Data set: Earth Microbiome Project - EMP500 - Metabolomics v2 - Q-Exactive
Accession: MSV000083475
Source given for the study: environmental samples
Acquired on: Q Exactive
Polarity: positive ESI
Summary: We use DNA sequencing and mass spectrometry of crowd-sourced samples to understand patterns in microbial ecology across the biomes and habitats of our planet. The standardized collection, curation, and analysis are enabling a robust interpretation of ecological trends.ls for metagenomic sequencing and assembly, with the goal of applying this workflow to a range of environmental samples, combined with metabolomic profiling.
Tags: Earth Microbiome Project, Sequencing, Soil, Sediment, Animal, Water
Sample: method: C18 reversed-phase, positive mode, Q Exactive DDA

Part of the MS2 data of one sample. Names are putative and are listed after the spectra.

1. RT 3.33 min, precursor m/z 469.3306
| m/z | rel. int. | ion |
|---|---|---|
| 69.0702 | 36 | C5H9+ |
| 81.0701 | 24 | C6H9+ |
| 93.0700 | 13 | C7H9+ |
| 95.0856 | 22 | C7H11+ |
| 97.0648 | 12 | C6H9O+ |
| 105.0698 | 14 | C8H9+ |
| 107.0855 | 23 | C8H11+ |
| 109.1012 | 31 | C8H13+ |
| 119.0856 | 18 | C9H11+ |
| 121.0649 | 16 | C8H9O+ |
| 121.1011 | 21 |  |
| 123.1166 | 14 |  |
| 127.1117 | 21 | C8H15O+ |
| 130.0652 | 13 |  |
| 133.1011 | 12 |  |
| 135.0805 | 22 | C9H11O+ |
| 147.1168 | 15 |  |
| 153.0913 | 12 | C9H13O2+ |
| 161.1326 | 19 |  |
| 189.1273 | 73 | C13H17O+ |
| 343.2274 | 17 | C22H31O3+ |
| 469.3340 | 100 | precursor |
2. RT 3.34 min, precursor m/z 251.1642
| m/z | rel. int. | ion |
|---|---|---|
| 81.0700 | 35 | C6H9+ |
| 93.0699 | 32 | C7H9+ |
| 95.0855 | 37 | C7H11+ |
| 105.0699 | 33 | C8H9+ |
| 107.0855 | 40 | C8H11+ |
| 109.0648 | 23 | C7H9O+ |
| 109.1012 | 31 | C8H13+ |
| 119.0856 | 41 | C9H11+ |
| 121.1011 | 36 |  |
| 123.0805 | 23 | C8H11O+ |
| 133.1012 | 28 |  |
| 135.0804 | 24 | C9H11O+ |
| 145.1012 | 42 |  |
| 147.1168 | 24 |  |
| 149.0962 | 32 | C10H13O+ |
| 159.1169 | 26 |  |
| 173.1324 | 33 | C13H17+ (C2H6O3 lost) |
| 191.1429 | 28 | C13H19O+ (C2H4O2 lost) |
| 205.1224 | 25 | C13H17O2+ (C2H6O lost) |
| 215.1430 | 23 | C15H19O+ (2 H2O lost) |
| 233.1535 | 59 | C15H21O2+ (H2O lost) |
| 251.1640 | 100 | precursor |
3. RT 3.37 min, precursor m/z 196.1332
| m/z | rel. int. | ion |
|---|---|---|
| 67.0546 | 1 | C5H7+ |
| 70.0654 | 16 | C4H8N+ |
| 81.0701 | 6 | C6H9+ |
| 93.0699 | 2 | C7H9+ |
| 95.0855 | 2 | C7H11+ |
| 107.0857 | 1 | C8H11+ (C3H7NO2 lost) |
| 109.1012 | 7 | C8H13+ (C3H5NO2 lost) |
| 110.0965 | 29 | C7H12N+ (C4H6O2 lost) |
| 119.0855 | 2 | C9H11+ (C2H7NO2 lost) |
| 136.1120 | 13 | C9H14N+ (C2H4O2 lost) |
| 140.0702 | 4 | C7H10NO2+ (C4H8 lost) |
| 166.0582 | 4 |  |
| 182.1175 | 2 | C10H16NO2+ (CH2 lost) |
| 196.1332 | 100 | precursor |
4. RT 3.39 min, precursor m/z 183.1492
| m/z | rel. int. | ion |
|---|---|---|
| 57.0704 | 10 | C4H9+ |
| 69.0339 | 9 | C4H5O+ |
| 71.0495 | 6 | C4H7O+ |
| 72.0811 | 100 | C4H10N+ |
| 81.0700 | 11 | C6H9+ |
| 93.0700 | 8 | C7H9+ (C3H10N2O lost) |
| 95.0491 | 7 | C6H7O+ (C4H12N2 lost) |
| 95.0855 | 18 | C7H11+ (C3H8N2O lost) |
| 97.0648 | 9 | C6H9O+ (C4H10N2 lost) |
| 99.0441 | 23 |  |
| 105.0699 | 8 | C8H9+ (C2H10N2O lost) |
| 109.0648 | 7 | C7H9O+ (C3H10N2 lost) |
| 109.1012 | 11 | C8H13+ (C2H6N2O lost) |
| 119.0856 | 12 | C9H11+ (CH8N2O lost) |
| 123.0804 | 31 | C8H11O+ (C2H8N2 lost) |
| 125.0598 | 12 |  |
| 137.0597 | 6 |  |
| 137.0960 | 18 | C9H13O+ (CH6N2 lost) |
| 155.0857 | 9 |  |
| 156.1381 | 8 | C9H18NO+ (HCN lost) |
| 165.0911 | 15 |  |
| 168.0935 | 8 |  |
5. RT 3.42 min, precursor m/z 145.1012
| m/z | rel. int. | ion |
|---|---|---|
| 56.9652 | 1 |  |
| 67.0546 | 1 | C5H7+ (C6H6 lost) |
| 71.0496 | 1 |  |
| 85.0287 | 1 |  |
| 91.0542 | 5 | C7H7+ (C4H6 lost) |
| 97.0077 | 1 |  |
| 99.0440 | 3 |  |
| 103.0542 | 1 | C8H7+ (C3H6 lost) |
| 105.0699 | 15 | C8H9+ (C3H4 lost) |
| 115.0543 | 2 | C9H7+ (C2H6 lost) |
| 117.0699 | 13 | C9H9+ (C2H4 lost) |
| 121.9661 | 2 |  |
| 122.0192 | 12 |  |
| 128.0621 | 1 |  |
| 129.0701 | 1 | C10H9+ (CH4 lost) |
| 130.0777 | 10 | C10H10+• |
| 143.0857 | 4 |  |
| 145.1011 | 100 |  |
6. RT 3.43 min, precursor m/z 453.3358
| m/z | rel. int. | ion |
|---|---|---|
| 69.0702 | 41 | C5H9+ |
| 81.0701 | 32 | C6H9+ |
| 93.0700 | 12 | C7H9+ |
| 95.0855 | 31 | C7H11+ |
| 97.0648 | 14 | C6H9O+ |
| 99.0803 | 12 | C6H11O+ |
| 107.0855 | 30 | C8H11+ |
| 109.1012 | 49 | C8H13+ |
| 119.0855 | 19 | C9H11+ |
| 121.1011 | 20 |  |
| 123.1169 | 19 |  |
| 131.0855 | 14 |  |
| 133.1010 | 15 |  |
| 135.1168 | 19 |  |
| 137.0962 | 12 | C9H13O+ |
| 147.1165 | 16 |  |
| 153.0909 | 18 | C9H13O2+ |
| 161.1324 | 16 |  |
| 173.1324 | 52 | C13H17+ |
| 185.1323 | 26 | C14H17+ |
| 187.1482 | 13 | C14H19+ |
| 453.3367 | 100 | precursor |
7. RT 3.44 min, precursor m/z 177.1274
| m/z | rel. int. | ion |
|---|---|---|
| 69.0338 | 2 | C4H5O+ |
| 69.0702 | 2 | C5H9+ |
| 79.0544 | 2 | C6H7+ (C6H10O lost) |
| 81.0700 | 15 | C6H9+ (C6H8O lost) |
| 91.0542 | 4 | C7H7+ (C5H10O lost) |
| 93.0699 | 7 | C7H9+ (C5H8O lost) |
| 95.0855 | 5 | C7H11+ (C5H6O lost) |
| 105.0699 | 4 | C8H9+ (C4H8O lost) |
| 107.0855 | 9 | C8H11+ (C4H6O lost) |
| 117.0697 | 2 | C9H9+ (C3H8O lost) |
| 119.0855 | 8 | C9H11+ (C3H6O lost) |
| 121.0647 | 10 | C8H9O+ (C4H8 lost) |
| 121.1011 | 9 |  |
| 131.0855 | 7 |  |
| 133.1011 | 3 |  |
| 135.0803 | 3 | C9H11O+ (C3H6 lost) |
| 135.1166 | 5 |  |
| 149.0961 | 3 | C10H13O+ (C2H4 lost) |
| 149.1325 | 3 | C11H17+ (CO lost) |
| 159.0808 | 3 |  |
| 159.1168 | 12 |  |
| 177.1273 | 100 | precursor |
8. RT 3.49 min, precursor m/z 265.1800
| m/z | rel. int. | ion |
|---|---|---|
| 81.0701 | 34 | C6H9+ |
| 93.0699 | 39 | C7H9+ |
| 95.0855 | 51 | C7H11+ |
| 105.0699 | 19 | C8H9+ |
| 107.0855 | 77 | C8H11+ |
| 109.0648 | 18 | C7H9O+ |
| 109.1012 | 39 | C8H13+ |
| 119.0855 | 23 | C9H11+ |
| 121.1012 | 25 |  |
| 123.1168 | 18 |  |
| 135.0804 | 30 | C9H11O+ |
| 145.1011 | 25 |  |
| 149.0961 | 33 | C10H13O+ |
| 153.0910 | 40 | C9H13O2+ |
| 159.1167 | 25 |  |
| 187.1479 | 31 | C14H19+ (C2H6O3 lost) |
| 201.1637 | 43 | C15H21+ (CH2O2 + H2O lost) |
| 219.1741 | 25 | C15H23O+ (CH2O2 lost) |
| 229.1586 | 34 | C16H21O+ (2 H2O lost) |
| 247.1326 | 19 |  |
| 247.1692 | 87 | C16H23O2+ (H2O lost) |
| 265.1799 | 100 | precursor |
9. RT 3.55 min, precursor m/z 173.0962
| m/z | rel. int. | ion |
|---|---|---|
| 105.0698 | 5 | C8H9+ (C4H4O lost) |
| 117.0698 | 5 | C9H9+ (C3H4O lost) |
| 130.0777 | 3 |  |
| 131.0855 | 19 |  |
| 145.1011 | 61 |  |
| 155.0855 | 15 | C12H11+ (H2O lost) |
| 158.0726 | 20 | C11H10O+• |
| 158.1087 | 3 |  |
| 173.0961 | 100 | precursor |
10. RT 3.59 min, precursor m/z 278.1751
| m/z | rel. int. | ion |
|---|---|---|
| 119.0730 | 5 |  |
| 120.0808 | 15 | C8H10N+ |
| 130.0651 | 4 | C9H8N+ |
| 214.1590 | 10 | C15H20N+ (CH2O2 + H2O lost) |
| 232.1697 | 100 | C15H22NO+ (CH2O2 lost) |
| 278.1756 | 12 | precursor |
11. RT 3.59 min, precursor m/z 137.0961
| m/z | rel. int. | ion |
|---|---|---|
| 55.0183 | 5 | C3H3O+ (C6H10 lost) |
| 55.0547 | 3 | C4H7+ (C5H6O lost) |
| 67.0546 | 30 | C5H7+ (C4H6O lost) |
| 69.0338 | 25 | C4H5O+ (C5H8 lost) |
| 69.0702 | 3 | C5H9+ (C4H4O lost) |
| 79.0544 | 9 | C6H7+ (C3H6O lost) |
| 81.0337 | 4 | C5H5O+ (C4H8 lost) |
| 81.0700 | 23 | C6H9+ (C3H4O lost) |
| 91.0542 | 16 | C7H7+ (C2H6O lost) |
| 93.0699 | 19 | C7H9+ (C2H4O lost) |
| 95.0491 | 12 | C6H7O+ (C3H6 lost) |
| 95.0855 | 52 | C7H11+ (C2H2O lost) |
| 107.0855 | 2 | C8H11+ (CH2O lost) |
| 109.0648 | 9 | C7H9O+ (C2H4 lost) |
| 109.1012 | 24 | C8H13+ (CO lost) |
| 119.0855 | 16 | C9H11+ (H2O lost) |
| 122.0726 | 3 |  |
| 137.0960 | 100 | precursor |
12. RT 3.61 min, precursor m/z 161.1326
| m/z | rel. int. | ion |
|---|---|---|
| 55.0547 | 2 | C4H7+ |
| 69.0702 | 4 | C5H9+ (C7H8 lost) |
| 79.0544 | 3 | C6H7+ (C6H10 lost) |
| 81.0700 | 57 | C6H9+ (C6H8 lost) |
| 91.0542 | 5 | C7H7+ (C5H10 lost) |
| 93.0699 | 12 | C7H9+ (C5H8 lost) |
| 95.0855 | 5 | C7H11+ (C5H6 lost) |
| 105.0699 | 50 | C8H9+ (C4H8 lost) |
| 119.0855 | 32 | C9H11+ (C3H6 lost) |
| 133.1011 | 17 |  |
| 161.1324 | 100 |  |
13. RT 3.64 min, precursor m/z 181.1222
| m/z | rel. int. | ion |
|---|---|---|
| 57.0340 | 7 | C3H5O+ |
| 69.0702 | 17 | C5H9+ |
| 79.0544 | 6 | C6H7+ |
| 83.0129 | 81 | C4H3O2+ (C7H14 lost) |
| 83.0492 | 7 | C5H7O+ (C6H10O lost) |
| 93.0699 | 11 | C7H9+ (C4H8O2 lost) |
| 95.0855 | 8 | C7H11+ (C4H6O2 lost) |
| 97.0648 | 13 | C6H9O+ (C5H8O lost) |
| 107.0855 | 18 | C8H11+ (C3H6O2 lost) |
| 109.1012 | 10 | C8H13+ (C3H4O2 lost) |
| 111.0804 | 11 | C7H11O+ (C4H6O lost) |
| 121.1012 | 23 |  |
| 123.0803 | 6 | C8H11O+ (C3H6O lost) |
| 125.0597 | 33 | C7H9O2+ (C4H8 lost) |
| 125.0960 | 12 | C8H13O+ (C3H4O lost) |
| 135.0804 | 8 | C9H11O+ (C2H6O lost) |
| 135.1167 | 20 |  |
| 139.0753 | 15 | C8H11O2+ (C3H6 lost) |
| 145.1012 | 6 |  |
| 153.1274 | 57 | C10H17O+ (CO lost) |
| 163.1117 | 15 | C11H15O+ (H2O lost) |
| 181.1222 | 100 | precursor |
14. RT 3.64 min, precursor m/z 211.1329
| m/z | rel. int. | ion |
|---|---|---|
| 55.0547 | 21 | C4H7+ |
| 67.0546 | 22 | C5H7+ |
| 79.0544 | 24 | C6H7+ |
| 81.0337 | 100 | C5H5O+ |
| 81.0700 | 35 | C6H9+ |
| 83.0493 | 42 | C5H7O+ |
| 83.0857 | 48 | C6H11+ |
| 91.0542 | 30 | C7H7+ |
| 93.0699 | 22 | C7H9+ |
| 95.0491 | 43 | C6H7O+ |
| 95.0855 | 19 | C7H11+ |
| 105.0699 | 26 | C8H9+ |
| 107.0855 | 17 | C8H11+ |
| 111.0804 | 19 | C7H11O+ |
| 119.0855 | 31 | C9H11+ (C3H8O3 lost) |
| 131.0855 | 17 |  |
| 133.1011 | 24 |  |
| 147.1168 | 28 |  |
| 157.1012 | 29 | C12H13+ (3 H2O lost) |
| 175.1117 | 30 | C12H15O+ (2 H2O lost) |
| 193.1222 | 65 | C12H17O2+ (H2O lost) |
| 211.1327 | 26 | precursor |
15. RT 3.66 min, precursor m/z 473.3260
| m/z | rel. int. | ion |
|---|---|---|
| 81.0701 | 32 | C6H9+ |
| 93.0699 | 31 | C7H9+ |
| 95.0856 | 64 | C7H11+ |
| 99.0805 | 63 | C6H11O+ |
| 107.0855 | 57 | C8H11+ |
| 109.1012 | 67 | C8H13+ |
| 119.0854 | 55 | C9H11+ |
| 121.1012 | 51 |  |
| 131.0855 | 30 |  |
| 133.1012 | 49 |  |
| 135.1168 | 32 |  |
| 145.1012 | 65 |  |
| 147.1169 | 34 |  |
| 157.1012 | 34 | C12H13+ |
| 159.1169 | 57 |  |
| 171.1169 | 37 | C13H15+ |
| 173.1324 | 60 | C13H17+ |
| 185.1324 | 34 | C14H17+ |
| 203.1432 | 29 | C14H19O+ |
| 217.1588 | 29 | C15H21O+ |
| 437.3089 | 31 |  |
| 473.3280 | 100 | precursor |
16. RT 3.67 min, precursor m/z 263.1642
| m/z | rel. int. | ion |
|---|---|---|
| 81.0701 | 28 | C6H9+ |
| 83.0493 | 27 | C5H7O+ |
| 93.0699 | 23 | C7H9+ |
| 95.0855 | 19 | C7H11+ |
| 105.0699 | 19 | C8H9+ |
| 107.0855 | 24 | C8H11+ |
| 109.0648 | 28 | C7H9O+ |
| 109.1012 | 24 | C8H13+ |
| 119.0856 | 36 | C9H11+ |
| 121.1012 | 37 |  |
| 133.1011 | 58 |  |
| 135.0804 | 18 | C9H11O+ |
| 137.0961 | 92 | C9H13O+ |
| 147.0805 | 20 | C10H11O+ |
| 149.0962 | 49 | C10H13O+ |
| 161.0961 | 42 | C11H13O+ |
| 185.1325 | 24 | C14H17+ (C2H6O3 lost) |
| 203.1430 | 24 | C14H19O+ (C2H4O2 lost) |
| 217.1584 | 17 | C15H21O+ (CH2O2 lost) |
| 227.1432 | 19 | C16H19O+ (2 H2O lost) |
| 245.1537 | 45 | C16H21O2+ (H2O lost) |
| 263.1642 | 100 | precursor |
17. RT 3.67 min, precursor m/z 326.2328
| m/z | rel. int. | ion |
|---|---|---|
| 84.0445 | 12 | C4H6NO+ |
| 126.1278 | 5 | C8H16N+ |
| 154.1226 | 100 | C9H16NO+ |
| 326.2330 | 12 | precursor |
18. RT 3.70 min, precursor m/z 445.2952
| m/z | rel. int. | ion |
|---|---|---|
| 69.0703 | 23 | C5H9+ |
| 81.0700 | 37 | C6H9+ |
| 95.0855 | 17 | C7H11+ |
| 97.0649 | 12 | C6H9O+ |
| 99.0806 | 24 | C6H11O+ |
| 107.0855 | 22 | C8H11+ |
| 109.1011 | 19 | C8H13+ |
| 119.0853 | 12 | C9H11+ |
| 121.1012 | 14 |  |
| 125.0961 | 19 | C8H13O+ |
| 133.1015 | 11 |  |
| 145.1011 | 13 |  |
| 147.1169 | 13 |  |
| 149.0961 | 13 | C10H13O+ |
| 157.1014 | 10 | C12H13+ |
| 165.1274 | 71 | C11H17O+ |
| 283.1700 | 13 | C19H23O2+ |
| 301.1796 | 94 | C19H25O3+ |
| 371.2209 | 17 | C23H31O4+ (C4H10O lost) |
| 409.2755 | 17 |  |
| 427.2873 | 27 |  |
| 445.2969 | 100 | precursor |
19. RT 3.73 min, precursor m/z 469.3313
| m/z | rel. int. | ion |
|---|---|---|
| 81.0701 | 48 | C6H9+ |
| 93.0698 | 50 | C7H9+ |
| 95.0855 | 84 | C7H11+ |
| 105.0699 | 45 | C8H9+ |
| 107.0856 | 100 | C8H11+ |
| 109.1012 | 70 | C8H13+ |
| 119.0857 | 84 | C9H11+ |
| 121.1012 | 81 |  |
| 133.1012 | 68 |  |
| 135.0804 | 51 | C9H11O+ |
| 135.1169 | 54 |  |
| 145.1012 | 62 |  |
| 147.1171 | 54 |  |
| 157.1011 | 51 | C12H13+ |
| 159.1170 | 73 |  |
| 171.1169 | 57 | C13H15+ |
| 173.1324 | 77 | C13H17+ |
| 185.1326 | 43 |  |
| 187.1481 | 43 | C14H19+ |
| 189.1274 | 50 |  |
| 451.2725 | 48 |  |
| 469.3346 | 51 | precursor |
20. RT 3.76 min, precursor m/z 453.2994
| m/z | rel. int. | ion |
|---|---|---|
| 69.0703 | 30 | C5H9+ |
| 81.0701 | 36 | C6H9+ |
| 93.0701 | 34 | C7H9+ |
| 95.0856 | 73 | C7H11+ |
| 107.0855 | 70 | C8H11+ |
| 109.1011 | 53 | C8H13+ |
| 119.0854 | 48 | C9H11+ |
| 121.1013 | 43 |  |
| 123.0801 | 28 | C8H11O+ |
| 133.1011 | 47 |  |
| 135.1165 | 45 |  |
| 145.1010 | 43 |  |
| 147.1168 | 31 |  |
| 157.1012 | 30 | C12H13+ |
| 159.1169 | 43 |  |
| 161.1324 | 31 |  |
| 171.1169 | 39 | C13H15+ |
| 173.1324 | 50 | C13H17+ |
| 175.1478 | 30 | C13H19+ |
| 187.1481 | 29 | C14H19+ |
| 435.2856 | 42 |  |
| 453.2932 | 100 |  |
21. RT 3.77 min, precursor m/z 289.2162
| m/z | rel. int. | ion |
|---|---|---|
| 57.0703 | 8 | C4H9+ |
| 69.0702 | 8 | C5H9+ |
| 71.0858 | 8 | C5H11+ |
| 91.0542 | 7 | C7H7+ |
| 95.0855 | 8 | C7H11+ |
| 105.0699 | 6 | C8H9+ |
| 109.1012 | 7 | C8H13+ |
| 119.0855 | 5 | C9H11+ |
| 125.0597 | 5 | C7H9O2+ |
| 131.0854 | 14 |  |
| 145.0648 | 5 | C10H9O+ |
| 145.1011 | 9 |  |
| 159.0804 | 24 | C11H11O+ |
| 159.1167 | 6 |  |
| 163.0753 | 19 | C10H11O2+ |
| 173.0960 | 6 | C12H13O+ |
| 177.0909 | 100 | C11H13O2+ |
| 191.1064 | 11 | C12H15O2+ (C7H14 lost) |
| 205.1223 | 10 | C13H17O2+ (C6H12 lost) |
| 243.2101 | 5 | C18H27+ (CH2O2 lost) |
| 271.2056 | 8 | C19H27O+ (H2O lost) |
| 289.2162 | 45 | precursor |
22. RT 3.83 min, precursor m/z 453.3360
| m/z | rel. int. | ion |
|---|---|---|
| 69.0702 | 63 | C5H9+ |
| 81.0701 | 63 | C6H9+ |
| 93.0700 | 45 | C7H9+ |
| 95.0856 | 78 | C7H11+ |
| 107.0856 | 87 | C8H11+ |
| 109.0648 | 45 | C7H9O+ |
| 109.1012 | 79 | C8H13+ |
| 119.0855 | 64 | C9H11+ |
| 121.1012 | 69 |  |
| 123.1168 | 46 |  |
| 133.1010 | 45 |  |
| 135.1167 | 49 |  |
| 145.1011 | 46 |  |
| 147.1168 | 44 |  |
| 159.1169 | 42 |  |
| 161.1326 | 36 |  |
| 171.1168 | 39 | C13H15+ |
| 173.1323 | 86 | C13H17+ |
| 185.1323 | 46 | C14H17+ |
| 187.1480 | 67 | C14H19+ |
| 189.1274 | 36 | C13H17O+ |
| 453.3373 | 100 | precursor |
23. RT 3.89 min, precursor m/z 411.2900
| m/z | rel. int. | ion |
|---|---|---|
| 69.0702 | 30 | C5H9+ |
| 81.0700 | 28 | C6H9+ |
| 93.0698 | 21 | C7H9+ |
| 95.0855 | 40 | C7H11+ |
| 100.0757 | 17 |  |
| 107.0855 | 28 | C8H11+ |
| 109.1012 | 48 | C8H13+ |
| 119.0854 | 17 | C9H11+ |
| 121.1011 | 23 |  |
| 123.1167 | 15 |  |
| 133.1011 | 15 |  |
| 145.1012 | 17 |  |
| 147.1168 | 18 |  |
| 149.1325 | 19 | C11H17+ |
| 159.1167 | 16 |  |
| 189.0908 | 18 | C12H13O2+ |
| 283.1690 | 18 | C19H23O2+ |
| 349.2351 | 14 |  |
| 375.2682 | 26 | C27H35O+ (2 H2O lost) |
| 393.2274 | 18 |  |
| 393.2790 | 55 | C27H37O2+ (H2O lost) |
| 411.2879 | 100 | precursor |
24. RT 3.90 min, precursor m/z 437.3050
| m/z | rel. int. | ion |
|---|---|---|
| 81.0700 | 39 | C6H9+ |
| 93.0699 | 23 | C7H9+ |
| 95.0855 | 69 | C7H11+ |
| 105.0698 | 27 | C8H9+ |
| 107.0855 | 46 | C8H11+ |
| 109.1012 | 51 | C8H13+ |
| 119.0855 | 33 | C9H11+ |
| 121.1012 | 33 |  |
| 123.1168 | 28 |  |
| 133.1011 | 34 |  |
| 135.1168 | 27 |  |
| 145.1011 | 31 |  |
| 147.1167 | 27 |  |
| 159.1170 | 23 |  |
| 173.1323 | 28 | C13H17+ |
| 185.1327 | 24 | C14H17+ |
| 187.1480 | 25 | C14H19+ |
| 283.1703 | 23 |  |
| 284.1772 | 39 |  |
| 395.2947 | 29 |  |
| 419.2930 | 31 |  |
| 437.3055 | 100 | precursor |
25. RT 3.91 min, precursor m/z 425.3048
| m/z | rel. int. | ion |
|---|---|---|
| 81.0700 | 16 | C6H9+ |
| 83.0857 | 10 | C6H11+ |
| 93.0700 | 8 | C7H9+ |
| 95.0855 | 21 | C7H11+ |
| 107.0855 | 10 | C8H11+ |
| 109.1012 | 15 | C8H13+ |
| 119.0856 | 9 | C9H11+ |
| 121.1011 | 11 |  |
| 123.1168 | 21 |  |
| 133.1009 | 10 |  |
| 137.0598 | 12 | C8H9O2+ |
| 141.1272 | 12 | C9H17O+ |
| 145.1011 | 11 |  |
| 147.1168 | 15 |  |
| 159.1171 | 10 |  |
| 161.1325 | 8 |  |
| 267.1743 | 17 | C19H23O+ |
| 283.1697 | 13 | C19H23O2+ |
| 284.1770 | 100 | C19H24O2+• |
| 285.1847 | 18 | C19H25O2+ |
| 407.2936 | 8 | C28H39O2+ (H2O lost) |
| 425.3050 | 86 | precursor |

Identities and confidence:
1 (469.3306): Ion formula C30H45O4+; adduct and structure open.
2 (251.1642): Ion C15H23O3+, likely [M+H]+ of C15H22O3; structure open.
3 (196.1332): Ion formula C11H18NO2+; adduct and structure open. (p = 0.99)
4 (183.1492): Ion formula C10H19N2O+; adduct and structure open. May be an in-source fragment.
5 (145.1012): Ion formula C11H13+; adduct and structure open. May be an in-source fragment.
6 (453.3358): Ion formula C30H45O3+; adduct and structure open. Likely class: Prenol lipids.
7 (177.1274): Ion formula C12H17O+; adduct and structure open.
8 (265.1800): Ion formula C16H25O3+; adduct and structure open. (p = 1.00)
9 (173.0962): Ion formula C12H13O+; adduct and structure open. (p = 0.99)
10 (278.1751): Ion C16H24NO3+, likely [M+H]+ of C16H23NO3; structure open.
Candidates for C16H23NO3 [M+H]+, with the chance of each: CCCCCC(=O)CNC(Cc1ccccc1)C(=O)O (in silico) (0.18) | none of these (0.82)
11 (137.0961): Ion formula C9H13O+; adduct and structure open. (p = 1.00)
12 (161.1326): Ion formula C12H17+; adduct and structure open.
13 (181.1222): Ion formula C11H17O2+; adduct and structure open.
14 (211.1329): Ion formula C12H19O3+; adduct and structure open. (p = 1.00).
Candidates for C12H18O3 [M+H]+, with the chance of each: 2-furan-octanoic acid, O=C(O)CCCCCCCc1ccco1 (0.35) | none of these (0.65)
15 (473.3260): Ion formula C29H45O5+; adduct and structure open. (p = 1.00)
16 (263.1642): Ion formula C16H23O3+; adduct and structure open.
17 (326.2328): Ion formula C18H32NO4+; adduct and structure open.
18 (445.2952): Ion formula C27H41O5+; adduct and structure open. Likely class: Steroids and steroid derivatives. (p = 1.00)
19 (469.3313): [M+H]+ of C30H44O4; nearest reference CC1(C(=O)O)CCC2(C)CCC3(C)C(=C2C1)CC(=O)C1C2(C)CCC(=O)C(C)(C)C2CCC13C, or a close isomer.
20 (453.2994): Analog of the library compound (CC1(C(=O)O)CCC2(C)CCC3(C)C(=C2C1)CC(=O)C1C2(C)CCC(=O)C(C)(C)C2CCC13C); mass difference -16.0313, -CH4. Formula C29H40O4, [M+H]+. Treat the relationship as a lead only.
21 (289.2162): Ion formula C19H29O2+; adduct and structure open.
22 (453.3360): Ion formula C30H45O3+; adduct and structure open.
23 (411.2900): Ion formula C27H39O3+; adduct and structure open.
24 (437.3050): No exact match. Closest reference: enoxolone, CC1(C(=O)O)CCC2(C)CCC3(C)C(=CC(=O)C4C5(C)CCC(O)C(C)(C)C5CCC43C)C2C1 ([M+H-H2O]+ 453.3363), shifted by -16.0313 (-CH4). Ion formula C29H41O3+. The scaffold is a hypothesis.
25 (425.3048): Ion formula C28H41O3+; adduct and structure open.
